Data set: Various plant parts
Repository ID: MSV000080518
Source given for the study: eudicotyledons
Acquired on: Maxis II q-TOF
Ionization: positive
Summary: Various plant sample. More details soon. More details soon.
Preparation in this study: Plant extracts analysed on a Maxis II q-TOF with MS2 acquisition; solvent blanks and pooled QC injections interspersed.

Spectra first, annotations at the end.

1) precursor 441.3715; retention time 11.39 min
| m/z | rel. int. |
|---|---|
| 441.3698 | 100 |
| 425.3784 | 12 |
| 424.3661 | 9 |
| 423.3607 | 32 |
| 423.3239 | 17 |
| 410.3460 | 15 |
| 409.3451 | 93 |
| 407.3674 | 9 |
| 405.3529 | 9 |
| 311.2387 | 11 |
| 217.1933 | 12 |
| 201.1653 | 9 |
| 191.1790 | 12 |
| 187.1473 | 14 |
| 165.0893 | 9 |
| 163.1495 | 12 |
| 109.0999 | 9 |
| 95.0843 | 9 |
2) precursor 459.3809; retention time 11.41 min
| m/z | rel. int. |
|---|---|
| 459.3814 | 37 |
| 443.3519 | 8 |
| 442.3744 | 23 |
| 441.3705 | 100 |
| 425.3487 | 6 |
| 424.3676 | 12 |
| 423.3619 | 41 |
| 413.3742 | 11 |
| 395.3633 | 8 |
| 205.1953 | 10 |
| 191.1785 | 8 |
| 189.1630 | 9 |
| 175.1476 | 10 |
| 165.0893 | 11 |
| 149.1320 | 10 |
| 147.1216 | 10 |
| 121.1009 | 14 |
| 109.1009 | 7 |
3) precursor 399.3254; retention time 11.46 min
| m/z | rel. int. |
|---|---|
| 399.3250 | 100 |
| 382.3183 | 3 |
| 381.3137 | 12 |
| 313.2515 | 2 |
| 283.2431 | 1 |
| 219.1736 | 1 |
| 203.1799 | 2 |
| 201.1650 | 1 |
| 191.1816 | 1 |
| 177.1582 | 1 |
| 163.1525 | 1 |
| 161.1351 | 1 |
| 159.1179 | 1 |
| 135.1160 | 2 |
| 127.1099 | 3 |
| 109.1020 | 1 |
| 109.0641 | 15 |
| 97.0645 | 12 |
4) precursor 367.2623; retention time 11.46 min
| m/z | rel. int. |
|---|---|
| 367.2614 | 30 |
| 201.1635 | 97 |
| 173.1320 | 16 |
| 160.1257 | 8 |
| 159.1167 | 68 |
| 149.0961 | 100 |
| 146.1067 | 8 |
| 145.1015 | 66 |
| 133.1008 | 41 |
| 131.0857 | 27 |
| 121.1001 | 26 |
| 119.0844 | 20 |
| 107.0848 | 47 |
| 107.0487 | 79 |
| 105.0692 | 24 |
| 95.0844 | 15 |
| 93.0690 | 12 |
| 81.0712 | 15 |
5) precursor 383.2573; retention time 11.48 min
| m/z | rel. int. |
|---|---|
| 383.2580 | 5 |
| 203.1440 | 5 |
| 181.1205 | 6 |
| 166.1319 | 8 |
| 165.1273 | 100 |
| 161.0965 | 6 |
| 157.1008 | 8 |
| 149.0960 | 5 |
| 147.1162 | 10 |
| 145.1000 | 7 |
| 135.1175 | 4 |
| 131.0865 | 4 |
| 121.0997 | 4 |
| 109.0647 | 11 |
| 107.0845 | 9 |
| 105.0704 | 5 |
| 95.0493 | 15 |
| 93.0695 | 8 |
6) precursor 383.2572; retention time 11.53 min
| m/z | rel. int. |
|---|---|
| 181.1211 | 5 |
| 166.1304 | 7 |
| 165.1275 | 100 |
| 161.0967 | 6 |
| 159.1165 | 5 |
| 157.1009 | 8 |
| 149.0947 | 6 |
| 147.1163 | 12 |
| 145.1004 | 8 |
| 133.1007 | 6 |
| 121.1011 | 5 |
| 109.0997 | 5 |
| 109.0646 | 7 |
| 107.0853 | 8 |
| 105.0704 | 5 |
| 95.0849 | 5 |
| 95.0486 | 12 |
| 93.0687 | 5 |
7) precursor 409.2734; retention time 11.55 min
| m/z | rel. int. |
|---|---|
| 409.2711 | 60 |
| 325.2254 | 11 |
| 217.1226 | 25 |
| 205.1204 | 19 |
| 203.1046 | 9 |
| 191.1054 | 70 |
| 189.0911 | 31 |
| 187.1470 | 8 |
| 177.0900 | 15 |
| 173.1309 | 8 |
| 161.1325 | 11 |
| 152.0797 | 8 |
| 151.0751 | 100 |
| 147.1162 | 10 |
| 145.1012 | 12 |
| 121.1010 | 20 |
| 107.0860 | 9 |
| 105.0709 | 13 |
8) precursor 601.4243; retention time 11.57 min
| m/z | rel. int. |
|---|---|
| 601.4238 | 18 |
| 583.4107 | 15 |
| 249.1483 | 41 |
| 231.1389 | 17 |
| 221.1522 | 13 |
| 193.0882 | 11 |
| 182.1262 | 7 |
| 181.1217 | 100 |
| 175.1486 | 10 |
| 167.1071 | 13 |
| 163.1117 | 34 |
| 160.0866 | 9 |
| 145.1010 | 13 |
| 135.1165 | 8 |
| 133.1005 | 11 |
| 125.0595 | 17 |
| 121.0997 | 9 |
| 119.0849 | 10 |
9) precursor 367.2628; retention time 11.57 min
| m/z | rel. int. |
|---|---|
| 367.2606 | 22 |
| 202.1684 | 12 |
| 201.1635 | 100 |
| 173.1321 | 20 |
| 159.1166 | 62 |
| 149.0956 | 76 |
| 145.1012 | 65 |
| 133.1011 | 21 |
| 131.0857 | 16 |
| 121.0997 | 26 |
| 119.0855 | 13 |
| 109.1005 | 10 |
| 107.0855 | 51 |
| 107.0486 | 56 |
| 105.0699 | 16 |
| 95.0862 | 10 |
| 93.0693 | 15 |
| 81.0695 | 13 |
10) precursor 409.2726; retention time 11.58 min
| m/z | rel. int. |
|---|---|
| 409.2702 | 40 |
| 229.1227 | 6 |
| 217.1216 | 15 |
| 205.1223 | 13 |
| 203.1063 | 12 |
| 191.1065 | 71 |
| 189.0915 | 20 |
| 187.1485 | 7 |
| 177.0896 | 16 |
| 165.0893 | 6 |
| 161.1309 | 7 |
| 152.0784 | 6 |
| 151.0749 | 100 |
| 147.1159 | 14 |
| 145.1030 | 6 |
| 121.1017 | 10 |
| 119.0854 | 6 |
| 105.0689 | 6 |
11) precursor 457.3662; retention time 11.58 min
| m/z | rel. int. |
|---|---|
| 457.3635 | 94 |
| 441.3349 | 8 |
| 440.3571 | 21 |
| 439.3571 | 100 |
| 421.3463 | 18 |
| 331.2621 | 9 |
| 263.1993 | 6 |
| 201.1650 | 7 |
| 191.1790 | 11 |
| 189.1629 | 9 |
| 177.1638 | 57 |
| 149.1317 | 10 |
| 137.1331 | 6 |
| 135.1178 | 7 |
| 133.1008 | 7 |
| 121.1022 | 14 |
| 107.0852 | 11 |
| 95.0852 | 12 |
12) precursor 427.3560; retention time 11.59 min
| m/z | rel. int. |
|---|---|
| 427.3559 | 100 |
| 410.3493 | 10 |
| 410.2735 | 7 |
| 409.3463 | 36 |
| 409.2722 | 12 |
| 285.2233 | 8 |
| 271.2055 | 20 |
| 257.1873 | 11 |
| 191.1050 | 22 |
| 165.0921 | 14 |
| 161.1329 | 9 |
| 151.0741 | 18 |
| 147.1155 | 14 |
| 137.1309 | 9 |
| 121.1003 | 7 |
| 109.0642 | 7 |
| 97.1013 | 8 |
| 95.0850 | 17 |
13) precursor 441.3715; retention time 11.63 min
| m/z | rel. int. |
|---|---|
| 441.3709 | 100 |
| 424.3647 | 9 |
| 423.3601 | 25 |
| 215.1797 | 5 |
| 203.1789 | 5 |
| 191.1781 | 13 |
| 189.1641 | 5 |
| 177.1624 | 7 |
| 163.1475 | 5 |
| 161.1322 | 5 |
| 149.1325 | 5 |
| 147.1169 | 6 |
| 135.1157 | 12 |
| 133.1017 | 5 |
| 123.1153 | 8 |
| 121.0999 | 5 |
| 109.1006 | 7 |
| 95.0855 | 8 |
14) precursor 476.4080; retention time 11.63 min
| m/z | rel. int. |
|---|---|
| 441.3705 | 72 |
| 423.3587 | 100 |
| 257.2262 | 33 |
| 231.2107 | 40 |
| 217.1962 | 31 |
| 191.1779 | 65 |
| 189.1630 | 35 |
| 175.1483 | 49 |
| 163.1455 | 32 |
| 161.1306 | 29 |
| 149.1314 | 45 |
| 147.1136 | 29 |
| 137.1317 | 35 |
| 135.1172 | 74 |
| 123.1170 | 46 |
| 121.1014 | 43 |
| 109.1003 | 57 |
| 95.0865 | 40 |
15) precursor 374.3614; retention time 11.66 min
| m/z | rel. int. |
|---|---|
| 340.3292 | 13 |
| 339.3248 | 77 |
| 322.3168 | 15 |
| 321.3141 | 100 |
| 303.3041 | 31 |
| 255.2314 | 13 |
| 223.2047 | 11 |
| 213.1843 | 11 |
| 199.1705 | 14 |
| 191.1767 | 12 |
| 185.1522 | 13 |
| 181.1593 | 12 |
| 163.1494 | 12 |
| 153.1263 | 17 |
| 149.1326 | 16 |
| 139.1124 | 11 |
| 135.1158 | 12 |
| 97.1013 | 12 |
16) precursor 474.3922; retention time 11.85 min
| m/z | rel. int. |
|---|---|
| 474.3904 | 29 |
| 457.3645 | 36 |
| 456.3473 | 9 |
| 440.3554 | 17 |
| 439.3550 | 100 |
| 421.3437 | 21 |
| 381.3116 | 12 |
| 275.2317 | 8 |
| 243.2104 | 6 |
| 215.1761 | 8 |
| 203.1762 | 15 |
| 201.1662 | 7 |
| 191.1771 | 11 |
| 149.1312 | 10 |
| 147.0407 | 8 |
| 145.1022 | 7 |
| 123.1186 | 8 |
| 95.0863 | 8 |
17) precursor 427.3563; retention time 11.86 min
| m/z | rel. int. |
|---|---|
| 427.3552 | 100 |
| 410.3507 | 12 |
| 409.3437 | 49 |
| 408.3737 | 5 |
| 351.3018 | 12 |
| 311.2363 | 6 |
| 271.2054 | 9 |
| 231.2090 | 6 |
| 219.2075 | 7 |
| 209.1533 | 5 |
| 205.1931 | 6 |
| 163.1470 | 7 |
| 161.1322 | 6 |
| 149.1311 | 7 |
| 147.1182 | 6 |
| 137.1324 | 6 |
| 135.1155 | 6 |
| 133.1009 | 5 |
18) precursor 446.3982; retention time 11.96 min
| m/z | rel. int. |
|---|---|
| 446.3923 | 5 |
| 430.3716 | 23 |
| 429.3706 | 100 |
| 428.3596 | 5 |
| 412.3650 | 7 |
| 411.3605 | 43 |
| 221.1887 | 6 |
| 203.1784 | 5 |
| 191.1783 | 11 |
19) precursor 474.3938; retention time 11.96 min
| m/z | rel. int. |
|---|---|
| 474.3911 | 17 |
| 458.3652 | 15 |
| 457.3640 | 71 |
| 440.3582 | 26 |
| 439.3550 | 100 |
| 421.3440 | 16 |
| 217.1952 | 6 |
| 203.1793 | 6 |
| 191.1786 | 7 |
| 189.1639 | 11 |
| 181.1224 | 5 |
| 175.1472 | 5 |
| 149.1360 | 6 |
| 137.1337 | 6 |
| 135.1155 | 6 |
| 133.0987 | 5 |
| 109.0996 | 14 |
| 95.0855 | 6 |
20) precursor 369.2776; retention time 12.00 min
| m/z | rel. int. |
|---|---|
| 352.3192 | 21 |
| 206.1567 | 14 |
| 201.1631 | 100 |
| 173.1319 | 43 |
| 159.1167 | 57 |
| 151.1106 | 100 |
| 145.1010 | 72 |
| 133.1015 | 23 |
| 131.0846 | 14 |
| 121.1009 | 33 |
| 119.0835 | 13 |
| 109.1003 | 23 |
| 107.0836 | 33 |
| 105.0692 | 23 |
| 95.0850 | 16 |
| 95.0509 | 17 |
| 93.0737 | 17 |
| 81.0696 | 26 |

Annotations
1 (441.3715): Composition C30H49O2+; not identified further.
Possible structures (probability): Protopanaxatriol, CC(C)=CCCC(C)(O)C1CCC2(C)C1C(O)CC1C3(C)CCC(O)C(C)(C)C3C(O)CC12C as [M+H-2H2O]+: 0.25 | Betulinaldehyde, C=C(C)C1CCC2(C=O)CCC3(C)C(CCC4C5(C)CCC(O)C(C)(C)C5CCC43C)C12 as [M+H]+: 0.12 | CC(=O)C=CCCC(C)C1CCC2(C)C3CCC4C(C)(C)C(O)CCC45CC35CCC12C as [M+H]+: 0.04 | something else: 0.59
Annotated peaks: 441.3698 C30H49O2+ precursor | 423.3607 C30H47O+ (H2O lost) | 409.3451 C29H45O+ (CH4O lost) | 217.1933 C16H25+ | 191.1790 C14H23+ | 187.1473 C14H19+ | 109.0999 C8H13+ | 95.0843 C7H11+
2 (459.3809): Composition C30H51O3+; not identified further. Confidence 1.00.
Annotated peaks: 459.3814 C30H51O3+ precursor | 443.3519 C29H47O3+ (CH4 lost) | 441.3705 C30H49O2+ (H2O lost) | 423.3619 C30H47O+ (2 H2O lost) | 205.1953 C15H25+ | 191.1785 C14H23+ | 189.1630 C14H21+ | 109.1009 C8H13+
3 (399.3254): Ion C27H43O2+, likely [M+H]+ of C27H42O2; structure open. Likely class: Steroids and steroid derivatives. Confidence 0.92.
Possible structures for C27H42O2 [M+H]+ (probability): Cholest-4-ene-3,24-dione, CC(C)C(=O)CCC(C)C1CCC2C3CCC4=CC(=O)CCC4(C)C3CCC12C: 0.13 | C=CC(C)(C)C(O)C(C)C1CCC2C3CCC4=CC(=O)CCC4(C)C3CCC12C: 0.03 | something else: 0.84
Annotated peaks: 399.3250 C27H43O2+ precursor | 381.3137 C27H41O+ (H2O lost) | 313.2515 C22H33O+ (C5H10O lost) | 219.1736 C15H23O+ | 109.0641 C7H9O+ | 97.0645 C6H9O+
4 (367.2623): Composition C25H35O2+; not identified further. Confidence 0.96.
Annotated peaks: 367.2614 C25H35O2+ precursor | 201.1635 C15H21+ | 159.1167 C12H15+ | 149.0961 C10H13O+ | 145.1015 C11H13+ | 131.0857 C10H11+ | 119.0844 C9H11+ | 107.0848 C8H11+ | 107.0487 C7H7O+ | 105.0692 C8H9+ | 95.0844 C7H11+ | 93.0690 C7H9+
5 (383.2573): Composition C25H35O3+; not identified further.
Annotated peaks: 383.2580 C25H35O3+ precursor | 165.1273 C11H17O+ | 157.1008 C12H13+ | 149.0960 C10H13O+ | 145.1000 C11H13+ | 109.0647 C7H9O+ | 107.0845 C8H11+ | 105.0704 C8H9+ | 95.0493 C6H7O+ | 93.0695 C7H9+
6 (383.2572): Composition C25H35O3+; not identified further.
Annotated peaks: 181.1211 C11H17O2+ | 165.1275 C11H17O+ | 159.1165 C12H15+ | 157.1009 C12H13+ | 149.0947 C10H13O+ | 145.1004 C11H13+ | 109.0646 C7H9O+ | 107.0853 C8H11+ | 105.0704 C8H9+ | 95.0849 C7H11+ | 95.0486 C6H7O+ | 93.0687 C7H9+
7 (409.2734): Composition C27H37O3+; not identified further. Likely class: Prenol lipids. Confidence 0.99.
Annotated peaks: 409.2711 C27H37O3+ precursor | 191.1054 C12H15O2+ | 189.0911 C12H13O2+ | 187.1470 C14H19+ | 177.0900 C11H13O2+ | 151.0751 C9H11O2+ | 145.1012 C11H13+ | 107.0860 C8H11+
8 (601.4243): Composition C40H57O4+; not identified further. Likely class: Prenol lipids. Confidence 0.98.
Annotated peaks: 601.4238 C40H57O4+ precursor | 583.4107 C40H55O3+ (H2O lost) | 249.1483 C15H21O3+ | 221.1522 C14H21O2+ | 181.1217 C11H17O2+ | 163.1117 C11H15O+ | 145.1010 C11H13+ | 125.0595 C7H9O2+ | 119.0849 C9H11+
9 (367.2628): Composition C25H35O2+; not identified further. Confidence 0.96.
Annotated peaks: 367.2606 C25H35O2+ precursor | 201.1635 C15H21+ | 159.1166 C12H15+ | 149.0956 C10H13O+ | 145.1012 C11H13+ | 131.0857 C10H11+ | 119.0855 C9H11+ | 109.1005 C8H13+ | 107.0855 C8H11+ | 107.0486 C7H7O+ | 105.0699 C8H9+ | 95.0862 C7H11+ | 93.0693 C7H9+ | 81.0695 C6H9+
10 (409.2726): Composition C27H37O3+; not identified further.
Annotated peaks: 409.2702 C27H37O3+ precursor | 217.1216 C14H17O2+ | 205.1223 C13H17O2+ | 203.1063 C13H15O2+ | 191.1065 C12H15O2+ | 177.0896 C11H13O2+ | 151.0749 C9H11O2+ | 119.0854 C9H11+ | 105.0689 C8H9+
11 (457.3662): Ion C30H49O3+, likely [M+H]+ of C30H48O3; structure open. Confidence 0.86.
Annotated peaks: 457.3635 C30H49O3+ precursor | 441.3349 C29H45O3+ (CH4 lost) | 439.3571 C30H47O2+ (H2O lost) | 421.3463 C30H45O+ (2 H2O lost) | 331.2621 C22H35O2+ | 263.1993 C17H27O2+ | 191.1790 C14H23+ | 189.1629 C14H21+ | 177.1638 C13H21+ | 107.0852 C8H11+ | 95.0852 C7H11+
12 (427.3560): Composition C29H47O2+; not identified further.
Annotated peaks: 427.3559 C29H47O2+ precursor | 409.3463 C29H45O+ (H2O lost) | 271.2055 C19H27O+ | 191.1050 C12H15O2+ | 151.0741 C9H11O2+ | 109.0642 C7H9O+ | 97.1013 C7H13+ | 95.0850 C7H11+
13 (441.3715): Composition C30H49O2+; not identified further. Likely class: Prenol lipids.
Annotated peaks: 441.3709 C30H49O2+ precursor | 423.3601 C30H47O+ (H2O lost) | 215.1797 C16H23+ | 203.1789 C15H23+ | 191.1781 C14H23+ | 189.1641 C14H21+ | 177.1624 C13H21+ | 163.1475 C12H19+ | 109.1006 C8H13+ | 95.0855 C7H11+
14 (476.4080): Ion C30H54NO3+, likely [M+NH4]+ of C30H50O3; structure open. Confidence 0.94.
Annotated peaks: 441.3705 C30H49O2+ (H2O + NH3 lost) | 423.3587 C30H47O+ (2 H2O + NH3 lost) | 257.2262 C19H29+ | 231.2107 C17H27+ | 191.1779 C14H23+ | 189.1630 C14H21+ | 137.1317 C10H17+ | 109.1003 C8H13+
15 (374.3614): Ion C22H48NO3+, likely [M+NH4]+ of C22H44O3; structure open.
Annotated peaks: 339.3248 C22H43O2+ (H2O + NH3 lost) | 321.3141 C22H41O+ (2 H2O + NH3 lost) | 303.3041 C22H39+ (H9NO3 lost) | 185.1522 C11H21O2+ | 153.1263 C10H17O+ | 97.1013 C7H13+
16 (474.3922): Composition C30H52NO3+; not identified further.
Annotated peaks: 474.3904 C30H52NO3+ precursor | 457.3645 C30H49O3+ (NH3 lost) | 439.3550 C30H47O2+ (H2O + NH3 lost) | 421.3437 C30H45O+ (2 H2O + NH3 lost) | 243.2104 C18H27+
17 (427.3563): Composition C29H47O2+; not identified further. Confidence 0.97.
Annotated peaks: 427.3552 C29H47O2+ precursor | 409.3437 C29H45O+ (H2O lost) | 351.3018 C26H39+ (C3H8O2 lost) | 311.2363 C22H31O+ | 271.2054 C19H27O+ | 231.2090 C17H27+ | 209.1533 C13H21O2+ | 163.1470 C12H19+ | 137.1324 C10H17+
18 (446.3982): Ion C29H52NO2+, likely [M+NH4]+ of C29H48O2; structure open. Confidence 0.96.
Annotated peaks: 446.3923 C29H52NO2+ precursor | 429.3706 C29H49O2+ (NH3 lost) | 411.3605 C29H47O+ (H2O + NH3 lost) | 221.1887 C15H25O+ | 203.1784 C15H23+ | 191.1783 C14H23+
19 (474.3938): Ion C30H52NO3+, likely [M+NH4]+ of C30H48O3; structure open. Confidence 0.96.
Annotated peaks: 474.3911 C30H52NO3+ precursor | 457.3640 C30H49O3+ (NH3 lost) | 439.3550 C30H47O2+ (H2O + NH3 lost) | 421.3440 C30H45O+ (2 H2O + NH3 lost) | 217.1952 C16H25+ | 203.1793 C15H23+ | 191.1786 C14H23+ | 189.1639 C14H21+ | 181.1224 C11H17O2+ | 95.0855 C7H11+
20 (369.2776): Composition C25H37O2+; not identified further. Likely class: Prenol lipids. Confidence 0.99.
Annotated peaks: 201.1631 C15H21+ | 159.1167 C12H15+ | 151.1106 C10H15O+ | 145.1010 C11H13+ | 131.0846 C10H11+ | 109.1003 C8H13+ | 105.0692 C8H9+ | 95.0850 C7H11+ | 81.0696 C6H9+
